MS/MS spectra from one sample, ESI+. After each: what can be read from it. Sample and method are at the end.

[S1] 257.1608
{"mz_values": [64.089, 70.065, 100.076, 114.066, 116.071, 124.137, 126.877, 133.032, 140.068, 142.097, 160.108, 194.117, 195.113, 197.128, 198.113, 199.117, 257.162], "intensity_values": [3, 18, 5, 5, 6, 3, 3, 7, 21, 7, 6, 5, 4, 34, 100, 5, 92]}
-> Likely formula C11H20N4O3 ([M+H]+, ion C11H21N4O3+). Likely class: Carboxylic acids and derivatives. Estimated probability 0.95. tR 0.6 min.
Assigned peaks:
  70.065 C4H8N+
  100.076 C5H10NO+
  114.066 C4H8N3O+
  116.071 C5H10NO2+
  142.097 C6H12N3O+
  160.108 C6H14N3O2+ (C5H7NO lost)
  197.128 C10H17N2O2+ (CH4N2O lost)
  198.113 C10H16NO3+ (CH5N3 lost)
  257.162 C11H21N4O3+ precursor
Candidates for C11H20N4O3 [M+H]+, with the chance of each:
  N=C(N)NCCCCC(=O)N1CCCC1C(=O)O (in silico): 20%
  none of these: 80%

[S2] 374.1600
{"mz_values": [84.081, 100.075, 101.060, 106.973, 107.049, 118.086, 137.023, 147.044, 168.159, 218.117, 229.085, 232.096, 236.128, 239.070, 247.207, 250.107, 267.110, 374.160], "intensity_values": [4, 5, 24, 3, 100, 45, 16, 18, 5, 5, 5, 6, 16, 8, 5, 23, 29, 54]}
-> Ion formula probably C20H24NO6+. Estimated probability 0.68. tR 2.7 min.
Assigned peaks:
  84.081 C5H10N+
  100.075 C5H10NO+
  101.060 C5H9O2+
  107.049 C7H7O+
  118.086 C5H12NO2+
  137.023 C7H5O3+
  147.044 C9H7O2+
  218.117 C13H16NO2+
  236.128 C13H18NO3+
  239.070 C15H11O3+
  250.107 C13H16NO4+
  267.110 C13H17NO5+•
  374.160 C20H24NO6+ precursor

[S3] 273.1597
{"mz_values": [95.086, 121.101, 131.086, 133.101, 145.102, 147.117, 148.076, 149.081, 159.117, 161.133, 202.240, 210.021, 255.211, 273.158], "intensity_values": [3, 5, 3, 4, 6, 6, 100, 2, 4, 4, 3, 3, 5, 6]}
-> Ion formula probably C16H21N2O2+. Estimated probability 0.70. tR 3.5 min.
Assigned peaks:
  121.101 C9H13+
  133.101 C10H13+
  145.102 C11H13+
  147.117 C11H15+
  148.076 C9H10NO+
  161.133 C12H17+
  273.158 C16H21N2O2+ precursor

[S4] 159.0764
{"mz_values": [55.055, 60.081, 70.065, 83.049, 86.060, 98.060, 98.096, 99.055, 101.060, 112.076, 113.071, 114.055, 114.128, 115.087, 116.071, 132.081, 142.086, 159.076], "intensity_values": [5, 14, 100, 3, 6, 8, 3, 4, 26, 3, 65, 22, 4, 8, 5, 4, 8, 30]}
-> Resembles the [M+H]+ spectrum of Citrulline (NC(=O)NCCCC(N)C(=O)O, m/z 176.1030); the precursor differs by -H3N. 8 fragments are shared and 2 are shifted. Ion formula C6H11N2O3+. Treat the relationship as a lead only. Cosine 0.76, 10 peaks. tR 0.4 min.
Assigned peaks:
  70.065 C4H8N+ (C2H3NO3 lost)
  86.060 C4H8NO+ (C2H3NO2 lost)
  98.060 C5H8NO+ (CH3NO2 lost)
  113.071 C5H9N2O+ (CH2O2 lost)
  114.055 C5H8NO2+ (CH3NO lost)
  115.087 C5H11N2O+ (CO2 lost)
  116.071 C5H10NO2+ (HNCO lost)
  159.076 C6H11N2O3+ precursor

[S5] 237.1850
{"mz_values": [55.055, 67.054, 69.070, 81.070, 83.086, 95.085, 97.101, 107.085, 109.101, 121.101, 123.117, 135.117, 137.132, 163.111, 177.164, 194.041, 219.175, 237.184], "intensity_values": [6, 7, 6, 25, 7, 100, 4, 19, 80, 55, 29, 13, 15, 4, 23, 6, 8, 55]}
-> Composition C15H25O2+; not identified further. Estimated probability 1.00. tR 3.5 min.
Assigned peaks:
  55.055 C4H7+
  67.054 C5H7+
  69.070 C5H9+
  81.070 C6H9+
  83.086 C6H11+
  95.085 C7H11+
  97.101 C7H13+
  107.085 C8H11+
  109.101 C8H13+
  121.101 C9H13+
  123.117 C9H15+
  135.117 C10H15+
  137.132 C10H17+
  163.111 C11H15O+ (C4H10O lost)
  177.164 C13H21+ (C2H4O2 lost)
  219.175 C15H23O+ (H2O lost)
  237.184 C15H25O2+ precursor

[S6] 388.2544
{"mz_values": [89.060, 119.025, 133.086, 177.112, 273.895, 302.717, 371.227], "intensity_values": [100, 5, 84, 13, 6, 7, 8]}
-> C16H34O9, seen as [M+NH4]+; assigned to Octaethylene glycol, OCCOCCOCCOCCOCCOCCOCCOCCO. Likely class: Organooxygen compounds. Estimated probability 0.90. tR 2.5 min.
Assigned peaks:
  89.060 C4H9O2+
  133.086 C6H13O3+
  177.112 C8H17O4+
  371.227 C16H35O9+ (NH3 lost)
Candidates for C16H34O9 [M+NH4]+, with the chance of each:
  Octaethylene glycol, OCCOCCOCCOCCOCCOCCOCCOCCO: 90%
  none of these: 10%

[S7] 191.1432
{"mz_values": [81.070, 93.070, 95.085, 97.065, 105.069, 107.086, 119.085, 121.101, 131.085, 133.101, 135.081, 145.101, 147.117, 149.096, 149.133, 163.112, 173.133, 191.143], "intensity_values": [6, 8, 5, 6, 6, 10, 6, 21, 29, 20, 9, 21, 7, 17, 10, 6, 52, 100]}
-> Composition C13H19O+; not identified further. Estimated probability 1.00. tR 3.0 min.
Assigned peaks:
  81.070 C6H9+
  93.070 C7H9+ (C6H10O lost)
  95.085 C7H11+ (C6H8O lost)
  97.065 C6H9O+ (C7H10 lost)
  105.069 C8H9+ (C5H10O lost)
  107.086 C8H11+ (C5H8O lost)
  119.085 C9H11+ (C4H8O lost)
  121.101 C9H13+ (C4H6O lost)
  131.085 C10H11+ (C3H8O lost)
  133.101 C10H13+ (C3H6O lost)
  135.081 C9H11O+ (C4H8 lost)
  145.101 C11H13+ (C2H6O lost)
  147.117 C11H15+ (C2H4O lost)
  149.096 C10H13O+ (C3H6 lost)
  149.133 C11H17+ (C2H2O lost)
  163.112 C11H15O+ (C2H4 lost)
  173.133 C13H17+ (H2O lost)
  191.143 C13H19O+ precursor

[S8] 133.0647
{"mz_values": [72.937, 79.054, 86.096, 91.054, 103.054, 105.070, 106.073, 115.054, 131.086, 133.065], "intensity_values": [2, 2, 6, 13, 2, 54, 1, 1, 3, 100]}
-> Level 2: cinnamaldehyde | C9H8O | [M+H]+ | O=CC=Cc1ccccc1. Class: Phenylpropanoids and polyketides / Cinnamaldehydes. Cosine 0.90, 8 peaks. tR 3.3 min.
Assigned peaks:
  79.054 C6H7+ (C3H2O lost)
  91.054 C7H7+ (C2H2O lost)
  103.054 C8H7+ (CH2O lost)
  105.070 C8H9+ (CO lost)
  115.054 C9H7+ (H2O lost)
  133.065 C9H9O+ precursor

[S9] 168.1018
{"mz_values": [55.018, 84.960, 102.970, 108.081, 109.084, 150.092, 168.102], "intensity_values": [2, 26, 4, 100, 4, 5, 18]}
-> Likely formula C9H13NO2 ([M+H]+, ion C9H14NO2+). Estimated probability 0.99. tR 3.4 min.
Assigned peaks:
  108.081 C7H10N+ (C2H4O2 lost)
  150.092 C9H12NO+ (H2O lost)
  168.102 C9H14NO2+ precursor

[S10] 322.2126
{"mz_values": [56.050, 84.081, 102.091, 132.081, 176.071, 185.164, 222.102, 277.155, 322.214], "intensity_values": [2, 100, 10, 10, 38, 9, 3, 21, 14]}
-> Best formula C17H27N3O3 as [M+H]+; not identified further. tR 2.7 min.
Assigned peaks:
  84.081 C5H10N+
  102.091 C5H12NO+
  132.081 C9H10N+
  176.071 C10H10NO2+
  185.164 C10H21N2O+
  277.155 C15H21N2O3+ (C2H7N lost)
  322.214 C17H28N3O3+ precursor

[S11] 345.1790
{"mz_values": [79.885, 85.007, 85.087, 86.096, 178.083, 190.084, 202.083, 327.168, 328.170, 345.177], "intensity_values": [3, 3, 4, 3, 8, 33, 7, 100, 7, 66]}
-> No annotation. tR 3.4 min.

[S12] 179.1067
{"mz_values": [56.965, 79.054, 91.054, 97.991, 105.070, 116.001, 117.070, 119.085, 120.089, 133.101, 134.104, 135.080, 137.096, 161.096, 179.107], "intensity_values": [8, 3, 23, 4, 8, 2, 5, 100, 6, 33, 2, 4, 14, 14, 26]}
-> Composition C11H15O2+; not identified further. Estimated probability 1.00. tR 2.7 min.
Assigned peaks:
  91.054 C7H7+ (C4H8O2 lost)
  105.070 C8H9+ (C3H6O2 lost)
  117.070 C9H9+ (C2H6O2 lost)
  119.085 C9H11+ (C2H4O2 lost)
  133.101 C10H13+ (CH2O2 lost)
  137.096 C9H13O+ (C2H2O lost)
  161.096 C11H13O+ (H2O lost)
  179.107 C11H15O2+ precursor

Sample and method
Sample origin: Rattus
Mass spectrometer: Q Exactive
Preparation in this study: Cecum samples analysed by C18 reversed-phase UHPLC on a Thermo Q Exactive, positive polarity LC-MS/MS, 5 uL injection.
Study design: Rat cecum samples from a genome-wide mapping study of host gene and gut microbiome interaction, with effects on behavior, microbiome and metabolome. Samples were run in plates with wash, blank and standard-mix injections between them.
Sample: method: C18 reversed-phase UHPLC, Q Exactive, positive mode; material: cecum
Project: SEED - Rat Cecum
Tags: SEED, CMI, rat, cecum
MassIVE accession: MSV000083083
